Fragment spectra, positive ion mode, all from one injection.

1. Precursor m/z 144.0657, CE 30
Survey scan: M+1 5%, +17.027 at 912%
short (below 5%): m/z 69.0337 [C4H5O+ (loss of C2H5NO2)] 70.0652 87.0442 [C4H7O2+ (loss of C2H3NO)] 95.0131 [C5H3O2+ (loss of CH7NO)] 126.0552 [C6H8NO2+ (loss of H2O)]
medium (5-30%): m/z 58.0291 [C2H4NO+ (loss of C4H6O2)] 85.0285 [C4H5O2+ (loss of C2H5NO)] 98.0602 [C5H8NO+ (loss of CH2O2)] 116.0708 [C5H10NO2+ (loss of CO)]
tall (above 30% of base peak): m/z 144.0657 [C6H10NO3+ (precursor)]
Ion formula C6H10NO3+; adduct and structure open. May be an in-source fragment. Retention time: 476 s.

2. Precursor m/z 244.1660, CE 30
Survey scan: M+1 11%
short (below 5%): m/z 70.0653 110.0966 175.1079 [C7H15N2O3+ (loss of C4H7N)]
medium (5-30%): m/z 158.0813 [C7H12NO3+ (loss of C4H10N2)] 227.1393 [C11H19N2O3+ (loss of NH3)]
tall (above 30% of base peak): m/z 72.0809 [C4H10N+] 244.1658 [C11H22N3O3+ (precursor)]
Tentative composition C11H22N3O3+. Retention time: 476 s.

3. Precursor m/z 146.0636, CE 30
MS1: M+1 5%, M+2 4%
medium (5-30%): m/z 65.0059 [CH5OS+ (loss of C5H7N)] 72.0812 [C4H10N+ (loss of C2H2OS)] 75.0266 [C3H7S+ (loss of C3H5NO)] 77.1075 90.8843 129.0375 [C6H9OS+ (loss of NH3)]
tall (above 30% of base peak): m/z 55.0546 [C4H7+ (loss of C2H5NOS)] 61.0110 [C2H5S+ (loss of C4H7NO)] 82.0651 [C5H8N+ (loss of CH4OS)] 87.0264 [C4H7S+ (loss of C2H5NO)] 98.0601 [C5H8NO+ (loss of CH4S)] 101.0421 [C5H9S+ (loss of CH3NO)] 146.0634 [C6H12NOS+ (precursor)]
Ion formula C6H12NOS+; adduct and structure open. Likely class: Sulfoxides. Retention time: 476 s.

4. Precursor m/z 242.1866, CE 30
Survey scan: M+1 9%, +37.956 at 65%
short (below 5%): m/z 100.0394 [C4H6NO2+]
medium (5-30%): m/z 154.0865 [C8H12NO2+ (loss of C4H12N2)] 171.1129 [C8H15N2O2+ (loss of C4H9N)]
tall (above 30% of base peak): m/z 72.0809 [C4H10N+] 225.1599 [C12H21N2O2+ (loss of NH3)] 242.1865 [C12H24N3O2+ (precursor)]
Likely formula C12H23N3O2 ([M+H]+, ion C12H24N3O2+). Retention time: 477 s.

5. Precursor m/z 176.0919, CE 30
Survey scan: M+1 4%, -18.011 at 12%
short (below 5%): m/z 58.0654 70.0654 [C4H8N+] 72.0445 85.0286 [C4H5O2+ (loss of C3H9NO2)] 99.0440 [C5H7O2+ (loss of C2H7NO2)] 112.0761 [C6H10NO+ (loss of CH2O2 + H2O)] 114.0550 [C5H8NO2+ (loss of C2H6O2)] 116.0710 [C5H10NO2+ (loss of C2H4O2)] 127.0390 [C6H7O3+ (loss of CH7NO)] 128.0706 [C6H10NO2+ (loss of CH4O2)] 130.0862 [C6H12NO2+ (loss of CH2O2)] 130.1229 140.0708 [C7H10NO2+ (loss of 2 H2O)] 143.0577
medium (5-30%): m/z 74.0601 [C3H8NO+] 86.0602 [C4H8NO+ (loss of C3H6O3)] 97.0286 [C5H5O2+ (loss of C2H9NO2)] 98.0602 [C5H8NO+ (loss of C2H6O3)] 110.0602 [C6H8NO+ (loss of CH6O3)]
tall (above 30% of base peak): m/z 158.0813 [C7H12NO3+ (loss of H2O)] 176.0919 [C7H14NO4+ (precursor)]
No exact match. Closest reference: N-acetylglucosamine, CC(O)=NC1C(O)OC(CO)C(O)C1O ([M+H-H2O]+ 204.0866), shifted by -27.9949 (-CO). (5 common, 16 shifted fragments) That gives C7H14NO4+. Treat the relationship as a lead only. Retention time: 477 s.

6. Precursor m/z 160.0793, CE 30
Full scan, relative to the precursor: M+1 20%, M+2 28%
short (below 5%): m/z 55.0547 [C4H7+] 77.0387 143.0527 144.0658
medium (5-30%): m/z 53.0390 [C4H5+] 61.0110 [C2H5S+ (loss of C5H9NO)] 65.0058 [CH5OS+ (loss of C6H9N)] 67.0544 [C5H7+ (loss of C2H7NOS)] 70.0653 [C4H8N+ (loss of C3H6OS)] 79.0543 [C6H7+ (loss of CH7NOS)] 105.0449 115.0577 [C6H11S+ (loss of CH3NO)] 142.9962
tall (above 30% of base peak): m/z 69.0700 [C5H9+ (loss of C2H5NOS)] 95.0493 [C6H7O+ (loss of CH7NS)] 96.0808 [C6H10N+ (loss of CH4OS)] 160.0791 [C7H14NOS+ (precursor)]
Ion formula C7H14NOS+; adduct and structure open. Retention time: 477 s.

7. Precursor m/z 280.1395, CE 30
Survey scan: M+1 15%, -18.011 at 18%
short (below 5%): m/z 84.0808 97.0285 [C5H5O2+] 127.0390 [C6H7O3+] 196.0970 [C10H14NO3+ (loss of CH8O4)]
medium (5-30%): m/z 72.0809 [C4H10N+] 118.0864 [C5H12NO2+] 130.0864 198.1127 [C10H16NO3+ (loss of CH6O4)] 234.1338 [C10H20NO5+ (loss of CH2O2)] 280.1396 [C11H22NO7+ (precursor)]
tall (above 30% of base peak): m/z 216.1233 [C10H18NO4+ (loss of CH2O2 + H2O)] 244.1182 [C11H18NO5+ (loss of 2 H2O)] 262.1288 [C11H20NO6+ (loss of H2O)]
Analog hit: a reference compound | CC(C)CC(NC(C=O)C(O)C(O)C(O)CO)C(=O)O | [M+H]+ | delta -14.0157 | -CH2. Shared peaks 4, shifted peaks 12. Likely C11H21NO7, observed as [M+H]+. Suggests one CH2 fewer (demethylated form or lower homolog). The formula is firmer than the structure. Retention time: 478 s.

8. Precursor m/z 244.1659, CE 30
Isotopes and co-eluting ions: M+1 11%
short (below 5%): m/z 70.0653 [C4H8N+] 110.0965 [C7H12N+] 175.1077 [C7H15N2O3+ (loss of C4H7N)]
medium (5-30%): m/z 158.0813 [C7H12NO3+ (loss of C4H10N2)] 227.1393 [C11H19N2O3+ (loss of NH3)]
tall (above 30% of base peak): m/z 72.0809 [C4H10N+] 244.1657 [C11H22N3O3+ (precursor)]
Likely formula C11H21N3O3 ([M+H]+, ion C11H22N3O3+). Retention time: 480 s.

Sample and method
Organism or sample type: Arabidopsis thaliana
Mass spectrometer: Thermo Q Exactive HF hybrid Orbitrap
Method: HILIC amide, positive mode
Material: plant tissue
Project: Arabidopsis Nit1 knockout metabolomics
